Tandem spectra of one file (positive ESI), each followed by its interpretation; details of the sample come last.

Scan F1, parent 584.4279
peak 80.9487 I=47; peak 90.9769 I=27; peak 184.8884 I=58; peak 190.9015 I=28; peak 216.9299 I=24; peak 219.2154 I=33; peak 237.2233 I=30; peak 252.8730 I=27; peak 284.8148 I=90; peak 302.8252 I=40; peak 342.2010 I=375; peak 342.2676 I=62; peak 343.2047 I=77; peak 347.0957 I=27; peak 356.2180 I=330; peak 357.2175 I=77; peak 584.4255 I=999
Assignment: Unassigned. Retention time: 10.3 min.

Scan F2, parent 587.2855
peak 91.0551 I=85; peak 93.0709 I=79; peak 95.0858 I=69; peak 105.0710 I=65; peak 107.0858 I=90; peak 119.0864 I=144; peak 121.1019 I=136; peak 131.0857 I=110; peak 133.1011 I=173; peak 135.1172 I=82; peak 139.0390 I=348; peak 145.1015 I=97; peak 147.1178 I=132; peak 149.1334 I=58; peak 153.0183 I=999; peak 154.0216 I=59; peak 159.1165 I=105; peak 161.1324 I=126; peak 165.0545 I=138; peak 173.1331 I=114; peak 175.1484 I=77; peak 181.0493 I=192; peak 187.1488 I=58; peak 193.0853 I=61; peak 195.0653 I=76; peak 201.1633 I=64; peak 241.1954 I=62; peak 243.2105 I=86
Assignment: The ion is C32H43O10+. Retention time: 6.9 min.
Peak assignments: 243.2105 C18H27+; 241.1954 C18H25+; 201.1633 C15H21+; 195.0653 C10H11O4+; 187.1488 C14H19+; 181.0493 C9H9O4+; 175.1484 C13H19+; 173.1331 C13H17+; 165.0545 C9H9O3+; 161.1324 C12H17+; 159.1165 C12H15+; 153.0183 C7H5O4+; 149.1334 C11H17+; 147.1178 C11H15+; 145.1015 C11H13+; 139.0390 C7H7O3+; 135.1172 C10H15+; 133.1011 C10H13+; 131.0857 C10H11+; 121.1019 C9H13+; 119.0864 C9H11+; 107.0858 C8H11+; 105.0710 C8H9+; 95.0858 C7H11+; 93.0709 C7H9+; 91.0551 C7H7+

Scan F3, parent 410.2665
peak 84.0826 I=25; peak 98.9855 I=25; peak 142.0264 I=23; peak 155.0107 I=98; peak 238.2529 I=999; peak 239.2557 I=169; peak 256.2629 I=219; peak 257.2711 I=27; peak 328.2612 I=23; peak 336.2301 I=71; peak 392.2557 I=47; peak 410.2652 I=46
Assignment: Lipid LPE O-14:1 (C19H40NO6P, [M+H]+); chains and positions are not fixed. Retention time: 6.1 min.
Peak assignments: 410.2652 precursor; 392.2557 C19H39NO5P+ (H2O lost); 336.2301 C16H35NO4P+ (C3H6O2 lost); 238.2529 C16H32N+; 155.0107 C3H8O5P+

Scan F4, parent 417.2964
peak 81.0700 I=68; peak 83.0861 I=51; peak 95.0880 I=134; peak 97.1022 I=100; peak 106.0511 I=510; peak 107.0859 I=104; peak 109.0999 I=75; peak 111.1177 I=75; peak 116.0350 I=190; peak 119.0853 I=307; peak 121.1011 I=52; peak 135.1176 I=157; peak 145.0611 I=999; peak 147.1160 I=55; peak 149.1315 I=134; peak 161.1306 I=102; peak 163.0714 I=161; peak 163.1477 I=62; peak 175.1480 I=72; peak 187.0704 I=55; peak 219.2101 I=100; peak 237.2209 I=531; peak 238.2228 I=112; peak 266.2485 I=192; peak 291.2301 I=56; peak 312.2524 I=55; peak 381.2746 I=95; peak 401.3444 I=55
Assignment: Likely formula C21H40N2O6 ([M+H]+, ion C21H41N2O6+). Class: Carboxylic acids and derivatives. Retention time: 6.4 min.
Peak assignments: 381.2746 C21H37N2O4+ (2 H2O lost); 266.2485 C17H32NO+; 237.2209 C16H29O+; 175.1480 C13H19+; 163.1477 C12H19+; 163.0714 C5H11N2O4+; 145.0611 C5H9N2O3+; 135.1176 C10H15+; 121.1011 C9H13+; 119.0853 C9H11+; 116.0350 C4H6NO3+; 111.1177 C8H15+; 107.0859 C8H11+; 97.1022 C7H13+; 83.0861 C6H11+; 81.0700 C6H9+
Possible structures for C21H40N2O6 [M+H]+ (probability): CCCCCCCCCCCCCC(O)CC(=O)NCC(=O)NC(CO)C(=O)O (in silico): 13%; CC(C)CCCCCCCCCCC(O)CC(=O)NCC(=O)NC(CO)C(=O)O (in silico): 7%; something else: 80%

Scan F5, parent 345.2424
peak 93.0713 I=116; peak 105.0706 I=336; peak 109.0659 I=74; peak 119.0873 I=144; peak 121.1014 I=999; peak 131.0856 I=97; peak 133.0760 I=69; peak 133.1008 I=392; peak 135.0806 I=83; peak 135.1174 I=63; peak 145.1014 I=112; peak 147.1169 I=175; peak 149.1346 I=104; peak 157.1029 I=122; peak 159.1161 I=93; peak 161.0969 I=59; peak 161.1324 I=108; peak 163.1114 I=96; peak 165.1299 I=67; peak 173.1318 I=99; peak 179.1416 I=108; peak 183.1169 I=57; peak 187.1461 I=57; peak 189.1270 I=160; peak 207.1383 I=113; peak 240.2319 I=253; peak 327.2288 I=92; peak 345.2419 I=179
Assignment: The ion is C22H33O3+. Retention time: 5.5 min.
Peak assignments: 345.2419 precursor; 207.1383 C13H19O2+; 189.1270 C13H17O+; 183.1169 C14H15+; 173.1318 C13H17+; 163.1114 C11H15O+; 161.1324 C12H17+; 161.0969 C11H13O+; 147.1169 C11H15+; 145.1014 C11H13+; 135.1174 C10H15+; 135.0806 C9H11O+; 133.1008 C10H13+; 131.0856 C10H11+; 121.1014 C9H13+; 109.0659 C7H9O+; 105.0706 C8H9+

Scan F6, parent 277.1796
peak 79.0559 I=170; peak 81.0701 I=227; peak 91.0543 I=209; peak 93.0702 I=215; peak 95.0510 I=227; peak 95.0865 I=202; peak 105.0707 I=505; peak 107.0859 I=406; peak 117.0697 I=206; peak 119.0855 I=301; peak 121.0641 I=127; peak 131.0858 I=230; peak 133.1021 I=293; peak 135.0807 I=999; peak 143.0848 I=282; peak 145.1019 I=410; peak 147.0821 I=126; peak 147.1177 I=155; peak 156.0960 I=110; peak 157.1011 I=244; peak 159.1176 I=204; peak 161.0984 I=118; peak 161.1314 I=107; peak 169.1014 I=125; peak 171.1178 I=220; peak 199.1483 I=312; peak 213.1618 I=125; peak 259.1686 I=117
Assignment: The ion is C17H25O3+. Retention time: 5.2 min.
Peak assignments: 199.1483 C15H19+ (C2H6O3 lost); 171.1178 C13H15+; 159.1176 C12H15+; 157.1011 C12H13+; 147.1177 C11H15+; 145.1019 C11H13+; 143.0848 C11H11+; 135.0807 C9H11O+; 133.1021 C10H13+; 131.0858 C10H11+; 121.0641 C8H9O+; 119.0855 C9H11+; 117.0697 C9H9+; 107.0859 C8H11+; 105.0707 C8H9+; 95.0865 C7H11+; 93.0702 C7H9+; 91.0543 C7H7+; 81.0701 C6H9+
Possible structures for C17H24O3 [M+H]+ (probability): CC12CC34CCC5OC(=O)CCC5(C)C3C(CC1C4)O2: 18%; CC#CCC(C)C(O)C=CC1C(C)CC2OC(=O)CC21: 6%; something else: 76%

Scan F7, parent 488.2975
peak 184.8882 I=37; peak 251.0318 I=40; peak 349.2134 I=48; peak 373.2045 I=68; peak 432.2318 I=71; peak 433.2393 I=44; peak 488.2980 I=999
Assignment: No confident match or formula. Retention time: 8.1 min.

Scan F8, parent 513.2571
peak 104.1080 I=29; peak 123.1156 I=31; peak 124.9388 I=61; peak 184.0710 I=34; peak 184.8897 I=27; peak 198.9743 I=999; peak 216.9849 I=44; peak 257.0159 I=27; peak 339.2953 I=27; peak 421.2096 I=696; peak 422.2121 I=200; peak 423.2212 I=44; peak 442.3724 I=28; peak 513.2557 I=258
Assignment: No confident match or formula. Retention time: 7.8 min.

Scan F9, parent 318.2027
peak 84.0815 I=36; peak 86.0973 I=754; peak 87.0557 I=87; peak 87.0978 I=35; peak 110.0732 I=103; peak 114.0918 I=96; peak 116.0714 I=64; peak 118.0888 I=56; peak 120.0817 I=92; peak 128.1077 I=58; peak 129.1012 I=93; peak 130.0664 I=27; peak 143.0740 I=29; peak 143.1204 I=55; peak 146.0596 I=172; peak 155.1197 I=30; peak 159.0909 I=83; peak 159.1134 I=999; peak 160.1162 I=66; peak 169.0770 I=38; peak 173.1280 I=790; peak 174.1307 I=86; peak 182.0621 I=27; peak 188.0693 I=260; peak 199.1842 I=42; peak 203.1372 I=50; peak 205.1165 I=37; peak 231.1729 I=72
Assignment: Likely formula C14H27N3O5 ([M+H]+, ion C14H28N3O5+). Retention time: 3.7 min.
Peak assignments: 173.1280 C8H17N2O2+; 159.1134 C7H15N2O2+; 146.0596 C9H8NO+; 128.1077 C7H14NO+; 120.0817 C8H10N+; 116.0714 C5H10NO2+; 114.0918 C6H12NO+; 87.0557 C3H7N2O+; 86.0973 C5H12N+

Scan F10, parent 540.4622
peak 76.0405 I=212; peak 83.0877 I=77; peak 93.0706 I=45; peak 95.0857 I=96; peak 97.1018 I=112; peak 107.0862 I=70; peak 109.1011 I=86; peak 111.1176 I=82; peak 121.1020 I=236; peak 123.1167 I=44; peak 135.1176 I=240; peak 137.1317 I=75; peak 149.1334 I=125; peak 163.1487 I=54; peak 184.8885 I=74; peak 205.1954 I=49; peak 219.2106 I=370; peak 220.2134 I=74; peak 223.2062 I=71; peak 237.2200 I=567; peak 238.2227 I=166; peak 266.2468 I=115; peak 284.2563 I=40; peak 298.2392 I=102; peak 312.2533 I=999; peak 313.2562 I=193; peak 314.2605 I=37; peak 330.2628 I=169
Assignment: Likely formula C32H61NO5 ([M+H]+, ion C32H62NO5+). Retention time: 10.3 min.
Peak assignments: 312.2533 C18H34NO3+; 298.2392 C17H32NO3+; 223.2062 C15H27O+; 219.2106 C16H27+; 205.1954 C15H25+; 163.1487 C12H19+; 149.1334 C11H17+; 135.1176 C10H15+; 123.1167 C9H15+; 121.1020 C9H13+; 111.1176 C8H15+; 109.1011 C8H13+; 107.0862 C8H11+; 97.1018 C7H13+; 95.0857 C7H11+; 93.0706 C7H9+
Possible structures for C32H61NO5 [M+H]+ (probability): CCCCCCCCCCCCCC(=O)OC(CCCCCCCCCCCCC)CC(=O)NCC(=O)O (in silico): 12%; CC(C)CCCCCCCCCCC(=O)OC(CCCCCCCCCCC(C)C)CC(=O)NCC(=O)O: 7%; 2-(8-tetradecanoyloxyhexadecanoylamino)acetic acid, CCCCCCCCCCCCCC(=O)OC(CCCCCCCC)CCCCCCC(=O)NCC(=O)O: 5%; something else: 76%

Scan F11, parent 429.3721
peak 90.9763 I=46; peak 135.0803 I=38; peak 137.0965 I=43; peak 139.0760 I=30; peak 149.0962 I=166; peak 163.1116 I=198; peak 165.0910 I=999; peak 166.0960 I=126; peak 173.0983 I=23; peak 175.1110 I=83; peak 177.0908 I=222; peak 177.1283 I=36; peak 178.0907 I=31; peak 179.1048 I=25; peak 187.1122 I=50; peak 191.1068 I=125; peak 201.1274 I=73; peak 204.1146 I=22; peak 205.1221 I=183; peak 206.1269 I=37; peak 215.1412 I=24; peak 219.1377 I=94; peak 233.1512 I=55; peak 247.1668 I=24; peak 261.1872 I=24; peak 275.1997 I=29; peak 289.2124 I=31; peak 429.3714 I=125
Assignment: The ion is C29H49O2+. Retention time: 10.3 min.
Peak assignments: 429.3714 precursor; 219.1377 C14H19O2+; 205.1221 C13H17O2+; 201.1274 C14H17O+; 191.1068 C12H15O2+; 187.1122 C13H15O+; 177.0908 C11H13O2+; 165.0910 C10H13O2+; 163.1116 C11H15O+; 149.0962 C10H13O+; 137.0965 C9H13O+

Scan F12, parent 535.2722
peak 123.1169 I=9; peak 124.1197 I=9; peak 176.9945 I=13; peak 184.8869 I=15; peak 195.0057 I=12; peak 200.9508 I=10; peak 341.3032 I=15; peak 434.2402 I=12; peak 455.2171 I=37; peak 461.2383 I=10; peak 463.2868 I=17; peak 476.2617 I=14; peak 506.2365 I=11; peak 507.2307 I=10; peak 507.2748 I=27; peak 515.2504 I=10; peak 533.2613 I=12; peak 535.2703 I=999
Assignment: No confident match or formula. Retention time: 8.6 min.

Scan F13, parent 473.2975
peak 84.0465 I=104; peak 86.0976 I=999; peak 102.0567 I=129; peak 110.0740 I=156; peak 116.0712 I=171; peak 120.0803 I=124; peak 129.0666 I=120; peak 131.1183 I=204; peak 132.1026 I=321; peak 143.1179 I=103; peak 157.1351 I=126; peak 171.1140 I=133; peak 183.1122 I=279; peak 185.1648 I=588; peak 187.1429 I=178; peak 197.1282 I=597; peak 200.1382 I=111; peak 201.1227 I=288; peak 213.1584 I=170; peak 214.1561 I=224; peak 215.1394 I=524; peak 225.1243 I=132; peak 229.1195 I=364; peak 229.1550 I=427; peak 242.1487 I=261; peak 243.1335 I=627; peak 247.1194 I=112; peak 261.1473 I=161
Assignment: Likely formula C22H40N4O7 ([M+H]+, ion C22H41N4O7+). Retention time: 4.1 min.
Peak assignments: 247.1194 C12H15N4O2+; 243.1335 C11H19N2O4+; 229.1550 C11H21N2O3+; 229.1195 C10H17N2O4+; 225.1243 C11H17N2O3+; 215.1394 C10H19N2O3+; 214.1561 C10H20N3O2+; 197.1282 C10H17N2O2+; 185.1648 C10H21N2O+; 183.1122 C9H15N2O2+; 171.1140 C8H15N2O2+; 143.1179 C7H15N2O+; 132.1026 C6H14NO2+; 131.1183 C6H15N2O+; 129.0666 C5H9N2O2+; 120.0803 C8H10N+; 116.0712 C5H10NO2+; 86.0976 C5H12N+

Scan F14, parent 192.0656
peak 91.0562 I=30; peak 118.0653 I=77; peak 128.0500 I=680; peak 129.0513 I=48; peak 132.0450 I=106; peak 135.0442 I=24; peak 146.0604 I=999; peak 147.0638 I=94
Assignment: C10H9NO3, seen as [M+H]+. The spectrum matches (2-oxo-2,3-dihydro-1H-indol-3-yl)acetic acid, O=C(O)CC1C(O)=Nc2ccccc21 (MSI level 2). The spectrum does not separate it from 2-oxo-1,2,3,4-tetrahydroquinoline-4-carboxylic acid (O=C1CC(C(=O)O)c2ccccc2N1). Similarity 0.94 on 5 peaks. Retention time: 3.9 min.
Peak assignments: 146.0604 C9H8NO+ (CH2O2 lost); 132.0450 C8H6NO+ (C2H4O2 lost); 128.0500 C9H6N+ (CH2O2 + H2O lost); 118.0653 C8H8N+ (C2H2O3 lost)

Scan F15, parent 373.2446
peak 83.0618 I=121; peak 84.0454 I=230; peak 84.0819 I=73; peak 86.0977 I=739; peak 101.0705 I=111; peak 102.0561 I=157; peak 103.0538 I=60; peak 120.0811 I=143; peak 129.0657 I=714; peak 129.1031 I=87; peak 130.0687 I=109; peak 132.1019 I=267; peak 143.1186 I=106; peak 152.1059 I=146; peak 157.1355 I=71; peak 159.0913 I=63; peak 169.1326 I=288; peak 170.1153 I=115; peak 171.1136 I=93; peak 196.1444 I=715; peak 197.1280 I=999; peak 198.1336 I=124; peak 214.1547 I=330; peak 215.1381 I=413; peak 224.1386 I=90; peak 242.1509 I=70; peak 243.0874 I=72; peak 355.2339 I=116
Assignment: Likely formula C17H32N4O5 ([M+H]+, ion C17H33N4O5+). Retention time: 3.9 min.
Peak assignments: 355.2339 C17H31N4O4+ (H2O lost); 242.1509 C11H20N3O3+; 214.1547 C10H20N3O2+; 197.1280 C10H17N2O2+; 196.1444 C10H18N3O+; 171.1136 C8H15N2O2+; 159.0913 C10H11N2+; 152.1059 C7H12N4+•; 143.1186 C7H15N2O+; 132.1019 C6H14NO2+; 129.1031 C6H13N2O+; 129.0657 C5H9N2O2+; 120.0811 C8H10N+; 103.0538 C8H7+; 102.0561 C4H8NO2+; 101.0705 C4H9N2O+; 84.0819 C5H10N+; 84.0454 C4H6NO+

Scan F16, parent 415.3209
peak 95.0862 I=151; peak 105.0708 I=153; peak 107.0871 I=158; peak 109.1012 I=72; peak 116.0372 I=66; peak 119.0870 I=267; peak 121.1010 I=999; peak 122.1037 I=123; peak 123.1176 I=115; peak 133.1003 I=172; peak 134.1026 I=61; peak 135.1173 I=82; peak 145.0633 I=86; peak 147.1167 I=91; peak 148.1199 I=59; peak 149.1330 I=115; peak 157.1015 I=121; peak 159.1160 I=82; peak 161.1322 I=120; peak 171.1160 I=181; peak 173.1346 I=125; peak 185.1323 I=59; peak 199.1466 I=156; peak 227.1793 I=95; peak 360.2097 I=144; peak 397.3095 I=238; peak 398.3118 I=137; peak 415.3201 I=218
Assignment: The ion is C27H43O3+. Retention time: 6.6 min.
Peak assignments: 415.3201 precursor; 397.3095 C27H41O2+ (H2O lost); 227.1793 C17H23+; 185.1323 C14H17+; 161.1322 C12H17+; 157.1015 C12H13+; 149.1330 C11H17+; 147.1167 C11H15+; 135.1173 C10H15+; 123.1176 C9H15+; 121.1010 C9H13+; 109.1012 C8H13+; 105.0708 C8H9+; 95.0862 C7H11+

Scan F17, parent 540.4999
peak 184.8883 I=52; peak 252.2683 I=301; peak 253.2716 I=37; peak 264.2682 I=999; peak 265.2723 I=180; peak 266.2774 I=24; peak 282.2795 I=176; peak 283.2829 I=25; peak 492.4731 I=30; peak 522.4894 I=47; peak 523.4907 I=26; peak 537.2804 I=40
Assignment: The ion is C33H66NO4+. Retention time: 9.9 min.
Peak assignments: 522.4894 C33H64NO3+ (H2O lost); 282.2795 C18H36NO+; 264.2682 C18H34N+; 252.2683 C17H34N+

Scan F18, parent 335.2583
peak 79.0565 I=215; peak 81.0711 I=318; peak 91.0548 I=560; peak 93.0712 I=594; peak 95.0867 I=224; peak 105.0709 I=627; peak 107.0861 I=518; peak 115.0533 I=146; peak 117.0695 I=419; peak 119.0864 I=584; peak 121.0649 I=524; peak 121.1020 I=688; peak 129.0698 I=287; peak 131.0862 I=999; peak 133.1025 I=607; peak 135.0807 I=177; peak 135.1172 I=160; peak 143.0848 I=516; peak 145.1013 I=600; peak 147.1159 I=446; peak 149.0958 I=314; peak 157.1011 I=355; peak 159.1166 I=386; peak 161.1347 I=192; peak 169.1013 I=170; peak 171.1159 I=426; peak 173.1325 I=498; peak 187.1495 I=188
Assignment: The ion is C21H35O3+. Retention time: 5.4 min.
Peak assignments: 173.1325 C13H17+; 169.1013 C13H13+; 159.1166 C12H15+; 157.1011 C12H13+; 149.0958 C10H13O+; 145.1013 C11H13+; 143.0848 C11H11+; 135.1172 C10H15+; 135.0807 C9H11O+; 131.0862 C10H11+; 129.0698 C10H9+; 121.1020 C9H13+; 121.0649 C8H9O+; 119.0864 C9H11+; 117.0695 C9H9+; 107.0861 C8H11+; 105.0709 C8H9+; 91.0548 C7H7+

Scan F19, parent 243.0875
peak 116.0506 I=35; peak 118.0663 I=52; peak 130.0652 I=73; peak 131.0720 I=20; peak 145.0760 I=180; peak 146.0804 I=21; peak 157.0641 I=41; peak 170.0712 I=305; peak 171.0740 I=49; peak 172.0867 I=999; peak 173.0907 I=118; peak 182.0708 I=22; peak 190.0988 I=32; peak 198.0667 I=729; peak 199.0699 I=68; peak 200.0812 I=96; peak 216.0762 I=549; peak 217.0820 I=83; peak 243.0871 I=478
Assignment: Level 2: lumichrome | C12H10N4O2 | [M+H]+ | n1c2cc(C)c(C)cc2nc2c(=O)[nH]c(=O)[nH]c12 No standard was run, so an isomer is possible. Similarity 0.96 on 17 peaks. Retention time: 4.5 min.
Peak assignments: 243.0871 precursor; 216.0762 C11H10N3O2+ (HCN lost); 200.0812 C11H10N3O+ (HNCO lost); 198.0667 C11H8N3O+ (CH3NO lost); 182.0708 C11H8N3+ (CH3NO2 lost); 172.0867 C10H10N3+ (C2HNO2 lost); 170.0712 C10H8N3+ (C2H3NO2 lost); 145.0760 C9H9N2+ (C3H2N2O2 lost); 130.0652 C9H8N+; 118.0663 C8H8N+

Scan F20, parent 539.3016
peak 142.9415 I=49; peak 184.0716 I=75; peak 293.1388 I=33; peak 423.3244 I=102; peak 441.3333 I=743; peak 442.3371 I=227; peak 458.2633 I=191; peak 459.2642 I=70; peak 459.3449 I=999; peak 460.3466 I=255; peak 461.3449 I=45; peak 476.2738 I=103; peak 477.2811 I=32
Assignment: Likely formula C27H48O7S ([M+Na]+, ion C27H48NaO7S+). Class: Steroids and steroid derivatives. Retention time: 6.2 min.
Peak assignments: 459.3449 C27H48NaO4+ (SO3 lost); 441.3333 C27H46NaO3+ (H2O4S lost); 142.9415 C2NaO4S+

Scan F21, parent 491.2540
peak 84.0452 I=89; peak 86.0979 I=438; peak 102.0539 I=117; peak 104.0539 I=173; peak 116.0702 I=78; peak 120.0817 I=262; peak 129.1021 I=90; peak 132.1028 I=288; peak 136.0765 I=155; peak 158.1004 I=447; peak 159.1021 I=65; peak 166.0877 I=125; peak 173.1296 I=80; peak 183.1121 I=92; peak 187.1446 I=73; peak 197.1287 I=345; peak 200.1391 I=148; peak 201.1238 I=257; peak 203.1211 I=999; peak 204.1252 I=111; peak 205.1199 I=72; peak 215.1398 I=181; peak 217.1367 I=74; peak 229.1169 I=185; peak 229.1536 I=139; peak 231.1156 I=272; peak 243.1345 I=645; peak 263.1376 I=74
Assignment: Likely formula C21H38N4O7S ([M+H]+, ion C21H39N4O7S+). Class: Carboxylic acids and derivatives. Retention time: 4.1 min.
Peak assignments: 243.1345 C11H19N2O4+; 231.1156 C10H19N2O2S+; 217.1367 C10H21N2OS+; 215.1398 C10H19N2O3+; 203.1211 C9H19N2OS+; 201.1238 C9H17N2O3+; 200.1391 C9H18N3O2+; 197.1287 C10H17N2O2+; 187.1446 C9H19N2O2+; 173.1296 C8H17N2O2+; 158.1004 C8H16NS+; 136.0765 C8H10NO+; 132.1028 C6H14NO2+; 129.1021 C6H13N2O+; 120.0817 C8H10N+; 116.0702 C5H10NO2+; 104.0539 C4H10NS+; 84.0452 C4H6NO+

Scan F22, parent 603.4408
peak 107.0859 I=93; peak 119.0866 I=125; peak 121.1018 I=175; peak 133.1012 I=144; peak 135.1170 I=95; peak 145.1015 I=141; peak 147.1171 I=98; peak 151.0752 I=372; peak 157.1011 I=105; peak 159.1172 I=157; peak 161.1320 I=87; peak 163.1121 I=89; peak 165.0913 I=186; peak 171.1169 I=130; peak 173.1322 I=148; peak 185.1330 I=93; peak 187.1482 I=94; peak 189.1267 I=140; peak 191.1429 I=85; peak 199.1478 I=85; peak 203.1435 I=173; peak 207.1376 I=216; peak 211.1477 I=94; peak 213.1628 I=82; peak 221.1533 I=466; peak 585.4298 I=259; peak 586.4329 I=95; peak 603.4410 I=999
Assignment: Tentative composition C40H59O4+. Class: Prenol lipids. Retention time: 6.9 min.
Peak assignments: 603.4410 precursor; 585.4298 C40H57O3+ (H2O lost); 221.1533 C14H21O2+; 211.1477 C16H19+; 207.1376 C13H19O2+; 203.1435 C14H19O+; 199.1478 C15H19+; 191.1429 C13H19O+; 187.1482 C14H19+; 185.1330 C14H17+; 173.1322 C13H17+; 171.1169 C13H15+; 165.0913 C10H13O2+; 163.1121 C11H15O+; 161.1320 C12H17+; 159.1172 C12H15+; 157.1011 C12H13+; 151.0752 C9H11O2+; 147.1171 C11H15+; 145.1015 C11H13+; 135.1170 C10H15+; 133.1012 C10H13+; 121.1018 C9H13+; 119.0866 C9H11+; 107.0859 C8H11+

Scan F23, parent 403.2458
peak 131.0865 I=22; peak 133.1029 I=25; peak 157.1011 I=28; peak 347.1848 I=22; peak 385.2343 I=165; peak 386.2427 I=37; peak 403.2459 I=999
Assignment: Likely formula C22H36O5 ([M+Na]+, ion C22H36NaO5+). Class: Fatty Acyls. Retention time: 5.5 min.
Peak assignments: 403.2459 precursor; 386.2427 C22H35NaO4+•; 385.2343 C22H34NaO4+ (H2O lost); 347.1848 C18H28NaO5+ (C4H8 lost); 157.1011 C12H13+; 131.0865 C10H11+
Possible structures for C22H36O5 [M+Na]+ (probability): Limaprost, CCCCC(C)CC(O)C=CC1C(O)CC(=O)C1CCCCC=CC(=O)O: 49%; 16,16-dimethyl Prostaglandin E2, CCCCC(C)(C)C(O)C=CC1C(O)CC(=O)C1CC=CCCCC(=O)O: 15%; CCCCCC(O)C=CC1C(CC=CCCCC(=O)O)C(=O)C(C)(C)C1O: 5%; 1a,1b-dihomo-PGE2 (LMFA03010155), CCCCCC(O)C=CC1C(O)CC(=O)C1CC=CCCCCCC(=O)O: 5%; 16,16-dimethyl-PGD2, CCCCC(C)(C)C(O)C=CC1C(=O)CC(O)C1CC=CCCCC(=O)O: 3%; something else: 23%

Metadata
Species: Kyphosus hawaiiensis
Acquired on: maXis
Preparation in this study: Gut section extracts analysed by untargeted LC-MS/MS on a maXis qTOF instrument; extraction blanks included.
Material: hindgut
Treatment: wild diet
Setting: wild-caught
Dataset: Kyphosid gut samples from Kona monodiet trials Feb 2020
